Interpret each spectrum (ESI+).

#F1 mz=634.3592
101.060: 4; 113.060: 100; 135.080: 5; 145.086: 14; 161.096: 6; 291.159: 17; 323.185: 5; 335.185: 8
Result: Likely formula C34H48O10 ([M+NH4]+, ion C34H52NO10+). Likely class: Benzene and substituted derivatives. Confidence 0.99. Observed at 5.8 min.
Peak formulas, by exact mass: 335.185 = C19H27O5+ | 323.185 = C18H27O5+ | 291.159 = C17H23O4+ | 161.096 = C11H13O+ | 145.086 = C7H13O3+ | 135.080 = C9H11O+ | 113.060 = C6H9O2+ | 101.060 = C5H9O2+

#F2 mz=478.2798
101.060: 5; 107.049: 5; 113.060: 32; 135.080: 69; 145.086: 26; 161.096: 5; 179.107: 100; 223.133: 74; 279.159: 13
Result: Likely formula C26H36O7 ([M+NH4]+, ion C26H40NO7+). Confidence 0.98. Observed at 4.8 min.
Peak formulas, by exact mass: 279.159 = C16H23O4+ | 223.133 = C13H19O3+ | 179.107 = C11H15O2+ | 161.096 = C11H13O+ | 145.086 = C7H13O3+ | 135.080 = C9H11O+ | 113.060 = C6H9O2+ | 107.049 = C7H7O+ | 101.060 = C5H9O2+

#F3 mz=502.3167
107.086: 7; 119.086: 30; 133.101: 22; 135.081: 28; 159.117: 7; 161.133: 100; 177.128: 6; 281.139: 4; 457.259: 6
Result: The ion is C29H44NO6+. Confidence 0.96. Observed at 5.1 min.
Peak formulas, by exact mass: 457.259 = C27H37O6+ (loss of C2H7N) | 281.139 = C15H21O5+ | 177.128 = C12H17O+ | 161.133 = C12H17+ | 159.117 = C12H15+ | 135.081 = C9H11O+ | 133.101 = C10H13+ | 119.086 = C9H11+ | 107.086 = C8H11+

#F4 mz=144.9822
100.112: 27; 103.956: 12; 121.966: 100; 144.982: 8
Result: Unassigned. Observed at 6.2 min.

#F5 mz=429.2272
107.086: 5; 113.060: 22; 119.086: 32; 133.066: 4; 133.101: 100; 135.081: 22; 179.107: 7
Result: The ion is C25H33O6+. Confidence 0.99. Observed at 4.7 min.
Peak formulas, by exact mass: 179.107 = C11H15O2+ | 135.081 = C9H11O+ | 133.101 = C10H13+ | 133.066 = C9H9O+ | 119.086 = C9H11+ | 113.060 = C6H9O2+ | 107.086 = C8H11+

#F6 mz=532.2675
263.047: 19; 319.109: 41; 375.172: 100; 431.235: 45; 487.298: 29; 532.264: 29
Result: Unknown. Observed at 6.1 min.

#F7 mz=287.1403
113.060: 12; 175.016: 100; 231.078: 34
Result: Likely formula C14H23O4P ([M+H]+, ion C14H24O4P+). Confidence 0.95. Observed at 6.1 min.
Peak formulas, by exact mass: 231.078 = C10H16O4P+ (loss of C4H8) | 175.016 = C6H8O4P+
Ranked candidates for C14H23O4P [M+H]+: (2,4-ditert-butylphenyl) dihydrogen phosphate, CC(C)(C)c1ccc(OP(=O)(O)O)c(C(C)(C)C)c1: 30% | (3,5-ditert-butylphenyl) dihydrogen phosphate, CC(C)(C)c1cc(OP(=O)(O)O)cc(C(C)(C)C)c1: 20% | none of these: 50%

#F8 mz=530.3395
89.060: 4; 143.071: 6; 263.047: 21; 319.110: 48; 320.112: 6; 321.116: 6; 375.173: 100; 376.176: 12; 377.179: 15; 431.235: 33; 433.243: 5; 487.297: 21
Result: No annotation. Observed at 5.9 min.

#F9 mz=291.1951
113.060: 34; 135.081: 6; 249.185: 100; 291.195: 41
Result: The ion is C18H27O3+. Confidence 0.98. Observed at 4.9 min.
Peak formulas, by exact mass: 291.195 = C18H27O3+ (precursor) | 249.185 = C16H25O2+ (loss of C2H2O) | 135.081 = C9H11O+ | 113.060 = C6H9O2+

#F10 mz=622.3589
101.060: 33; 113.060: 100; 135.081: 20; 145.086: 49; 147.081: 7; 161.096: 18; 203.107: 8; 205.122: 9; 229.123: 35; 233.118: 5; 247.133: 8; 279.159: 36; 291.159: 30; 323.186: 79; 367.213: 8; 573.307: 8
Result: Likely formula C33H48O10 ([M+NH4]+, ion C33H52NO10+). Confidence 0.99. Observed at 5.6 min.
Peak formulas, by exact mass: 573.307 = C32H45O9+ (loss of CH7NO) | 367.213 = C20H31O6+ | 323.186 = C18H27O5+ | 291.159 = C17H23O4+ | 279.159 = C16H23O4+ | 247.133 = C15H19O3+ | 233.118 = C14H17O3+ | 229.123 = C15H17O2+ | 205.122 = C13H17O2+ | 203.107 = C13H15O2+ | 161.096 = C11H13O+ | 147.081 = C10H11O+ | 145.086 = C7H13O3+ | 135.081 = C9H11O+ | 113.060 = C6H9O2+ | 101.060 = C5H9O2+

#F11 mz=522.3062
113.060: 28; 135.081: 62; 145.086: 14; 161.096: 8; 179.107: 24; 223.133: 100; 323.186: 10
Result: Likely formula C28H40O8 ([M+NH4]+, ion C28H44NO8+). Likely class: Benzene and substituted derivatives. Confidence 0.98. Observed at 4.7 min.
Peak formulas, by exact mass: 323.186 = C18H27O5+ | 223.133 = C13H19O3+ | 179.107 = C11H15O2+ | 161.096 = C11H13O+ | 145.086 = C7H13O3+ | 135.081 = C9H11O+ | 113.060 = C6H9O2+

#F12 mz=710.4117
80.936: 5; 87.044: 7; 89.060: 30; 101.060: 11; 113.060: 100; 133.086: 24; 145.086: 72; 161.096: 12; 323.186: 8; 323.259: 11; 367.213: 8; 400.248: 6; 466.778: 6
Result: Likely formula C37H56O12 ([M+NH4]+, ion C37H60NO12+). Likely class: Benzene and substituted derivatives. Confidence 0.91. Observed at 5.6 min.
Peak formulas, by exact mass: 400.248 = C24H34NO4+ | 367.213 = C20H31O6+ | 323.259 = C20H35O3+ | 323.186 = C18H27O5+ | 161.096 = C11H13O+ | 145.086 = C7H13O3+ | 133.086 = C6H13O3+ | 113.060 = C6H9O2+ | 101.060 = C5H9O2+ | 89.060 = C4H9O2+ | 87.044 = C4H7O2+

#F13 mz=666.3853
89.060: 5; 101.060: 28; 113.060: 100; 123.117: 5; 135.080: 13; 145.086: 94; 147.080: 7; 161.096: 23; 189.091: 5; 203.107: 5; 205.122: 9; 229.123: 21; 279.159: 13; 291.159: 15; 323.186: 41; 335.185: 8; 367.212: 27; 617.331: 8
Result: Likely formula C35H52O11 ([M+NH4]+, ion C35H56NO11+). Confidence 0.97. Observed at 5.6 min.
Peak formulas, by exact mass: 617.331 = C34H49O10+ (loss of CH7NO) | 367.212 = C20H31O6+ | 335.185 = C19H27O5+ | 323.186 = C18H27O5+ | 291.159 = C17H23O4+ | 279.159 = C16H23O4+ | 229.123 = C15H17O2+ | 205.122 = C13H17O2+ | 203.107 = C13H15O2+ | 189.091 = C12H13O2+ | 161.096 = C11H13O+ | 147.080 = C10H11O+ | 145.086 = C7H13O3+ | 135.080 = C9H11O+ | 123.117 = C9H15+ | 113.060 = C6H9O2+ | 101.060 = C5H9O2+ | 89.060 = C4H9O2+

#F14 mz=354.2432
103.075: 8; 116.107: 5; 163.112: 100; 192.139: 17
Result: Likely formula C23H31NO2 ([M+H]+, ion C23H32NO2+). Confidence 0.87. Observed at 6.9 min.
Peak formulas, by exact mass: 192.139 = C12H18NO+ | 163.112 = C11H15O+ | 116.107 = C6H14NO+ | 103.075 = C5H11O2+

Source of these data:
Organism or sample type: Homo sapiens
Acquired on: Q Exactive
Extract: methanol-water (1:1)
Clinical group: no disease reported
Method: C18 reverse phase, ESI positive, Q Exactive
Material: tooth powder
Study: phase2 1000 teeth
Keywords: Teeth, Stains
